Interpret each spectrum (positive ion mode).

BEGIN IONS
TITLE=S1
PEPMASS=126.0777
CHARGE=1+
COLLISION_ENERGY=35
67.9256 2
84.0562 3 C3H6N3+ (CH2N2 lost)
84.9602 4
85.0515 11
112.0583 2
121.0359 3
126.0777 100 precursor
END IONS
The ion is C4H8N5+. Likely class: Triazines. It comes off at 23.1 min.

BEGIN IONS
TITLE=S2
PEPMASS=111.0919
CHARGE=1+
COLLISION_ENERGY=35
70.0659 16 C4H8N+ (C2H3N lost)
83.0610 1
96.0687 1
111.0921 100 precursor
END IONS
The ion is C6H11N2+. It comes off at 23.2 min.

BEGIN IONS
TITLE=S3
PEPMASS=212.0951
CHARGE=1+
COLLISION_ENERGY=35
58.0659 1 C3H8N+
59.0500 1 C3H7O+
70.0658 1 C4H8N+
72.0815 5 C4H10N+
90.0919 11 C4H12NO+
95.0497 1 C6H7O+
123.0113 8 C3H7O3S+ (C4H11NO lost)
141.0006 2
141.0218 1 C3H9O4S+ (C4H9N lost)
168.0691 4 C5H14NO3S+ (C2H4O lost)
170.9256 3
188.9360 2
212.0952 100 precursor
END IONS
The ion is C7H18NO4S+. Likely class: Organic sulfonic acids and derivatives. It comes off at 23.2 min.
Ranked candidates for C7H17NO4S [M+H]+: C[N+](C)(CCO)CCCS(=O)(=O)[O-] 30% | something else 70%

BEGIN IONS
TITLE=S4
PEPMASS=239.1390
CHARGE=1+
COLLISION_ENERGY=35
56.0503 17 C3H6N+
62.9825 13
89.0603 9
148.1121 11 C10H14N+ (C2H5NO3 lost)
164.9207 65
165.1388 18 C10H17N2+ (C2H2O3 lost)
172.9584 10
176.1070 13 C11H14NO+ (CH5NO2 lost)
180.8951 9
192.9900 9
193.1338 87 C11H17N2O+ (CH2O2 lost)
194.9402 18
211.0002 17
212.1280 15 C11H18NO3+ (HCN lost)
212.9138 6
212.9384 14
212.9502 6
215.9724 11
221.1283 19 C12H17N2O2+ (H2O lost)
230.9490 20
234.0160 8
239.1389 100 precursor
END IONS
The ion is C12H19N2O3+. It comes off at 23.2 min.

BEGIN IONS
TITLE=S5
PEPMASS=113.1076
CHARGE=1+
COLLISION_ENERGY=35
53.0394 1
55.0551 2
56.0503 4
58.0660 12 C3H8N+ (C3H5N lost)
68.0501 1
70.0659 100 C4H8N+ (C2H5N lost)
71.0610 1
72.0816 6 C4H10N+ (C2H3N lost)
79.0549 4
81.0581 2
94.0658 3
96.0813 82 C6H10N+ (NH3 lost)
111.0919 1
113.1077 71 precursor
END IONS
Likely formula C6H12N2 ([M+H]+, ion C6H13N2+). It comes off at 23.3 min.

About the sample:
Mass spectrometer: Q Exactive
Time: 12 hours
Method: HILIC positive mode DDA
Dose: 90 nM
Treatment: 13C7,15N-labelled homarine
Setting: Puget Sound seawater, 8 m depth, summer
Latitude and longitude as deposited: 48.15 N, 123.01 W
Material: marine particulate matter on filter
Study: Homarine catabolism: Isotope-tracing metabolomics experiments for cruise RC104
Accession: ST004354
